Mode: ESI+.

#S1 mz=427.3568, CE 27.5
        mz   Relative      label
   67.0551        203    C5H7+
   69.0706        181    C5H9+
   81.0705        539    C6H9+
   83.0862        141   C6H11+
   93.0704        221    C7H9+
   95.0860        999   C7H11+
  105.0702        140    C8H9+
  107.0859        305   C8H11+
  109.1015        397   C8H13+
  119.0857        165   C9H11+
  121.1014        266   C9H13+
  123.1170        176   C9H15+
  135.1168        164  C10H15+
  137.1325        315  C10H17+
  149.1325        133  C11H17+
  191.1795        362  C14H23+
  237.1847        136 C15H25O2+
  427.3588        302 C29H47O2+ (precursor)
Best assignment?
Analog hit: Allobetulin | CC1(C)CCC23CCC4(C)C(CCC5C6(C)CCC(O)C(C)(C)C6CCC54C)C2C1OC3 | [M+H-H2O]+ | delta +1.9793 | +O -CH2. That gives C29H47O2+.

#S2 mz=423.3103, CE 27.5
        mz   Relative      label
   67.0550        165    C5H7+
   69.0706        121    C5H9+
   79.0549         77    C6H7+
   81.0705        214    C6H9+
   93.0704        109    C7H9+
   95.0860        219   C7H11+
   99.0445         85
  105.0702         86    C8H9+
  107.0859        130   C8H11+
  109.0652        113
  109.1015        130   C8H13+
  119.0857        107   C9H11+
  123.0806        373
  125.0598        100
  179.1430        470 C12H19O+
  331.2629        259 C22H35O2+
  405.3401         88
  423.3109        999 C25H43O5+ (precursor)
What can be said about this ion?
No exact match. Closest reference: MG 18:3 ([M+H]+ 353.2686), shifted by +70.0419 (+C4H6O). Ion C25H43O5+, neutral C25H42O5. The link is tentative.

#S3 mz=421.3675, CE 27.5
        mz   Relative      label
   55.0551        133    C4H7+
   57.0707         81    C4H9+
   67.0551        148    C5H7+
   69.0707        191    C5H9+
   81.0705         97    C6H9+
   83.0861        118   C6H11+
   91.0548         77    C7H7+
   93.0704        441    C7H9+
   95.0860        281   C7H11+
  107.0862         85   C8H11+
  111.0808        188  C7H11O+
  139.0753        186 C8H11O2+
  151.1120         77 C10H15O+
  153.0909        111 C9H13O2+
  195.1380        100 C12H19O2+
  207.1382         95 C13H19O2+
  403.3576        497 C27H47O2+
  421.3687        999 C27H49O3+ (precursor)
Best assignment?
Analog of tCFA15 (CC1=C(CCCCCCCCCCCCCCCO)C(C)(C)CCC1=O); mass difference +56.0262, +C3H4O. Likely C27H48O3, observed as [M+H]+. The link is tentative.

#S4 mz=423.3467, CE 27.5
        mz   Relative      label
   55.0550        269    C4H7+
   67.0549        280    C5H7+
   69.0707        481    C5H9+
   81.0705        609    C6H9+
   83.0861        237   C6H11+
   93.0703        280    C7H9+
   95.0860        672   C7H11+
   99.0444        791  C5H7O2+
  105.0702        191    C8H9+
  107.0859        260   C8H11+
  109.1015        318   C8H13+
  119.0857        186   C9H11+
  121.1014        182   C9H13+
  123.1170        178   C9H15+
  125.0598        999  C7H9O2+
  133.1011        201  C10H13+
  387.3255        443 C26H43O2+
  405.3368        870 C26H45O3+
What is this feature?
Composition C26H47O4+; not identified further. Estimated probability 0.97.
Possible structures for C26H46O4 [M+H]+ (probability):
CCCCCCCCCCCCCC1CC(O)CC2(CCC3(CCC(=O)CC3)O2)O1: 0.16
CCC(C)CC(C)CC(C)CC(C)C=C(C)C=C(CC(C)C(=O)CCCO)C(=O)O: 0.10
4,5,6-trihydroxy-6-[(E)-icos-12-enyl]cyclohex-2-en-1-one, CCCCCCCC=CCCCCCCCCCCCC1(O)C(=O)C=CC(O)C1O: 0.10
CCC(C)CC(C)C(O)C(C)C=C(C)C(O)C(C)C=C(C)C(O)C(C)C=C(C)C=O: 0.05
something else: 0.59

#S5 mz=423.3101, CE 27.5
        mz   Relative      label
   67.0550         64    C5H7+
   69.0706         66    C5H9+
   79.0548         47    C6H7+
   81.0705        116    C6H9+
   93.0704         64    C7H9+
   95.0860        100   C7H11+
  105.0703         45    C8H9+
  107.0859         83   C8H11+
  109.0651        126   C7H9O+
  109.1015         47   C8H13+
  119.0857         53   C9H11+
  121.1014         54   C9H13+
  123.0806        263  C8H11O+
  135.0804         62  C9H11O+
  179.1430        648 C12H19O+
  331.2630        264 C22H35O2+
  349.2736         62 C22H37O3+
  423.3104        999 C25H43O5+ (precursor)
What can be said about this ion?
Likely formula C25H42O5 ([M+H]+, ion C25H43O5+). Estimated probability 0.83.
Possible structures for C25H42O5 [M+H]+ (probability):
CCCCCc1oc(C=CCCCCCCCCC(=O)OCC(O)CO)c(C)c1C (in silico): 0.16
something else: 0.84

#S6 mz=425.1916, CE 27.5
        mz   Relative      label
   69.0343         41   C4H5O+
   72.0815         28  C4H10N+
   85.0290         30  C4H5O2+
   99.0444         52  C5H7O2+
  124.0396         31 C6H6NO2+
  127.0391         34  C6H7O3+
  147.0447         23  C9H7O2+
  147.0916        505 C9H11N2+
  189.1023         42 C11H13N2O+
  245.1284         26 C14H17N2O2+
  259.0789         68
  281.1492         72 C14H21N2O4+
  323.1604         43 C16H23N2O5+
  363.1913         76 C19H27N2O5+
  365.1703        133 C18H25N2O6+
  425.1906        999 C20H29N2O8+ (precursor)
Annotation?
Likely formula C20H28N2O8 ([M+H]+, ion C20H29N2O8+). Estimated probability 0.97.

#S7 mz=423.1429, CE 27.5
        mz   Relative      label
   58.9958         60   C2H3S+
   67.0549         65    C5H7+
   69.0706        163    C5H9+
   85.0289         99  C4H5O2+
   98.0968         97  C6H12N+
  101.0423        490   C5H9S+
  127.0212         47  C6H7OS+
  140.0706         81 C7H10NO2+
  147.0439         79  C9H7O2+
  172.0426        999 C7H10NO2S+
  198.0583         51 C9H12NO2S+
  214.0530        114 C9H12NO3S+
  215.0844         50 C9H15N2O2S+
  244.0635         72 C10H14NO4S+
  261.0903        155 C10H17N2O4S+
  261.1597        152 C15H21N2O2+
  377.1372         83 C15H25N2O7S+
  423.1431        780 C16H27N2O9S+ (precursor)
What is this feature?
Likely formula C16H26N2O9S ([M+H]+, ion C16H27N2O9S+). Estimated probability 0.92.

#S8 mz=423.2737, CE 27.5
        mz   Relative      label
   55.0551        354    C4H7+
   67.0550        825    C5H7+
   69.0706        353    C5H9+
   79.0548        682    C6H7+
   81.0341        361   C5H5O+
   81.0705        999    C6H9+
   91.0547        547    C7H7+
   93.0704        844    C7H9+
   95.0860        739   C7H11+
  105.0702        671    C8H9+
  107.0859        554   C8H11+
  109.1014        359   C8H13+
  119.0857        583   C9H11+
  121.1014        471   C9H13+
  131.0855        369  C10H11+
  133.1012        393  C10H13+
  145.1012        342  C11H13+
  159.1167        352  C12H15+
What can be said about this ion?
Composition C24H39O6+; not identified further. Estimated probability 0.99.

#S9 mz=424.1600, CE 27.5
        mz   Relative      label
   69.0342         40   C4H5O+
   72.0815         45  C4H10N+
   86.0606        115  C4H8NO+
   89.0391         47    C7H5+
  117.0337        167   C8H5O+
  145.0284        490  C9H5O2+
  147.0440         69  C9H7O2+
  149.0597         63  C9H9O2+
  177.0546        999 C10H9O3+
  241.0858         55 C15H13O3+
Which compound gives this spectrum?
Best ion formula, uncertain: C20H26NO9+. Estimated probability 0.74.

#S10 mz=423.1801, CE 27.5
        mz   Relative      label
   69.0706         28    C5H9+
  179.1429         34 C12H19O+
  195.0288         54  C9H7O5+
  283.0604         27 C16H11O5+
  295.0599        666 C17H11O5+
  296.0635         31
  303.1013         27 C20H15O3+
  309.0753         40 C18H13O5+
  331.0964         96
  349.1069        114 C21H17O5+
  423.1798        999 C25H27O6+ (precursor)
Annotation?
Composition C25H27O6+; not identified further. Likely class: Isoflavonoids. Estimated probability 1.00.

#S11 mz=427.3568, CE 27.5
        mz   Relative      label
   81.0705         71    C6H9+
   93.0704         65    C7H9+
   95.0860        109   C7H11+
  107.0859        112   C8H11+
  109.1015         52   C8H13+
  119.0857         70   C9H11+
  121.1013         65   C9H13+
  123.0806         62  C8H11O+
  133.1012         67  C10H13+
  135.1169         80  C10H15+
  147.1168         65  C11H15+
  187.1481         56  C14H19+
  189.1637         80  C14H21+
  205.1586         78 C14H21O+
  207.1742         67 C14H23O+
  331.2627         77
  357.2785         65
  427.3570        999 C29H47O2+ (precursor)
Identity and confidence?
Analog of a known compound (CC(=CCCC(C)C1CCC2(C)C3=CCC4C(C)(C)C(=O)CCC4(C)C3CCC12C)C(=O)O); mass difference -27.9949, -CO. So [M+H]+ of C29H46O2. The formula is firmer than the structure.

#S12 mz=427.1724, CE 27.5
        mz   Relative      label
   67.0549         35    C5H7+
   69.0706         39    C5H9+
   81.0705         54    C6H9+
   93.0705         35    C7H9+
   95.0860         56   C7H11+
  107.0860         48   C8H11+
  109.1015         39   C8H13+
  119.0857         35   C9H11+
  121.1018         25   C9H13+
  123.0447         27  C7H7O2+
  133.1016         25  C10H13+
  201.0531         25 C10H10NaO3+
  216.0755        256 C11H13NaO3+•
  309.0759         28
  323.0546         48
  365.1006         29
  409.1266         98
  427.1750        999 C22H28NaO7+ (precursor)
Best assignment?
Composition C22H28NaO7+; not identified further. Estimated probability 0.91.

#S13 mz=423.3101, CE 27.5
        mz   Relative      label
   55.0551         47    C4H7+
   67.0550         64    C5H7+
   69.0706         72    C5H9+
   81.0705         99    C6H9+
   93.0704         71    C7H9+
   95.0860        104   C7H11+
  105.0701         48    C8H9+
  107.0859         69   C8H11+
  109.0650        105   C7H9O+
  109.1015         46   C8H13+
  119.0857         53   C9H11+
  123.0806        314  C8H11O+
  133.1013         48  C10H13+
  135.0803         56  C9H11O+
  179.1430        377 C12H19O+
  331.2629        236 C22H35O2+
  349.2743         54 C22H37O3+
  423.3103        999 C25H43O5+ (precursor)
Best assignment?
Likely formula C25H42O5 ([M+H]+, ion C25H43O5+). Estimated probability 0.83.
Possible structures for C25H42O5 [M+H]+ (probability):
CCCCCc1oc(C=CCCCCCCCCC(=O)OCC(O)CO)c(C)c1C (in silico): 0.16
something else: 0.84

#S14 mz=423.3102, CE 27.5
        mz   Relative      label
   55.0551         58    C4H7+
   67.0549         68    C5H7+
   69.0705         71    C5H9+
   81.0705        124    C6H9+
   93.0703         76    C7H9+
   95.0859        146   C7H11+
  105.0701         64    C8H9+
  107.0858         88   C8H11+
  109.0650        113
  109.1014         74   C8H13+
  119.0858         60   C9H11+
  121.1013         62   C9H13+
  123.0807        267
  135.0803         54  C9H11O+
  179.1429        414 C12H19O+
  331.2629        245 C22H35O2+
  349.2721         61
  423.3105        999 C25H43O5+ (precursor)
Identity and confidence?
Level 3: related to MG 18:3, with +C4H6O (+70.0419 Da). Formula C25H42O5, [M+H]+. Treat the relationship as a lead only.

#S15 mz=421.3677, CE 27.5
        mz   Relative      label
   55.0551         50    C4H7+
   67.0550         69    C5H7+
   69.0707        144    C5H9+
   81.0704         54    C6H9+
   83.0862         57   C6H11+
   91.0548         50    C7H7+
   93.0704        205    C7H9+
   95.0861        174   C7H11+
  107.0858         56   C8H11+
  111.0809        111  C7H11O+
  133.1014         44  C10H13+
  139.0753        119 C8H11O2+
  153.0910         80 C9H13O2+
  167.1065         48 C10H15O2+
  181.1220         44 C11H17O2+
  195.1385         52 C12H19O2+
  403.3571        999 C27H47O2+
  404.3614         85
Identity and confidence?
Composition C27H49O3+; not identified further. Estimated probability 0.99.

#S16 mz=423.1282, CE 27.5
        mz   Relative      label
   81.0341        322   C5H5O+
   85.0290        319  C4H5O2+
   95.0860        369   C7H11+
  105.0702        720    C8H9+
  117.0701        449    C9H9+
  119.0857        304   C9H11+
  133.0648        551   C9H9O+
  145.0647        528  C10H9O+
  161.0598        664 C10H9O2+
  167.0704        577 C9H11O3+
  181.0860        362 C10H13O3+
  193.0860        888 C11H13O3+
  205.0859        999 C12H13O3+
  223.0960        606 C12H15O4+
  251.0916        742 C13H15O5+
  301.1068        840 C17H17O5+
  319.1174        773 C17H19O6+
  423.1308        340 C20H23O10+ (precursor)
What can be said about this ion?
Best ion formula, uncertain: C20H23O10+. Estimated probability 0.78.

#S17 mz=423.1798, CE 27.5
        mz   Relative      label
  109.0287         94 C6H5O2+ (*c1ccc(O)cc1O)
  177.0181         80  C9H5O4+
  195.0288        393  C9H7O5+
  293.0442        759 C17H9O5+
  311.0547        999 C17H11O6+
  312.0582         42
  367.1174        589 C21H19O6+
  423.1803        125 C25H27O6+ (precursor)
Annotation?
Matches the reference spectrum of 8-prenylluteone. Formula C25H26O6, ion [M+H]+, structure CC(C)=CCc1c(O)c(CC=C(C)C)c2occ(-c3ccc(O)cc3O)c(=O)c2c1O. No standard was run, so an isomer is possible.

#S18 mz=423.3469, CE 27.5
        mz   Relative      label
   55.0550        199    C4H7+
   57.0707        327    C4H9+
   69.0707        385    C5H9+
   71.0863        215   C5H11+
   81.0705        357    C6H9+
   85.0289        290  C4H5O2+
   95.0860        391   C7H11+
  107.0857        184   C8H11+
  109.0650        226   C7H9O+
  109.1013        199   C8H13+
  123.0807        276  C8H11O+
  127.0390        514  C6H7O3+
  139.0389        443  C7H7O3+
  179.1430        798 C12H19O+
  331.2636        333
  347.2945        205 C23H39O2+
  405.3374        253 C26H45O3+
  423.3496        999 C26H47O4+ (precursor)
Identity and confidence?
Composition C26H47O4+; not identified further. Estimated probability 1.00.

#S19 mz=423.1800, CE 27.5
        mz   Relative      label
   67.0551         81    C5H7+
   81.0706        105    C6H9+
   93.0706         64    C7H9+
   95.0496         60   C6H7O+
   95.0860        138   C7H11+
  107.0858        105   C8H11+
  109.1015         92   C8H13+
  119.0858        108   C9H11+
  121.1015         82   C9H13+
  123.0442        999  C7H7O2+
  133.1014         65  C10H13+
  203.0339         61 C11H7O4+
  203.0704        129 C12H11O3+
  245.0809        498 C14H13O4+
  349.1069        609 C21H17O5+
  367.1177        230 C21H19O6+
  405.1700         97 C25H25O5+
  423.1802        506 C25H27O6+ (precursor)
Best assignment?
Composition C25H27O6+; not identified further. Estimated probability 1.00.

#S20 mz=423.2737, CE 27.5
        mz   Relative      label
   67.0550        611    C5H7+
   69.0707        366    C5H9+
   79.0549        331    C6H7+
   81.0705        999    C6H9+
   91.0547        333    C7H7+
   93.0703        560    C7H9+
   95.0860        798   C7H11+
  105.0702        523    C8H9+
  107.0859        467   C8H11+
  109.1015        440   C8H13+
  119.0858        405   C9H11+
  121.1015        438   C9H13+
  123.0804        496  C8H11O+
  133.1014        362  C10H13+
  159.1172        318  C12H15+
  179.1430        550 C12H19O+
  311.0548        558
  331.2626        388 C22H35O2+
Which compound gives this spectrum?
Composition C24H39O6+; not identified further. Estimated probability 0.99.

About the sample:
Source given for the study: Ormosia hosiei
MS platform: Q Exactive
Dataset: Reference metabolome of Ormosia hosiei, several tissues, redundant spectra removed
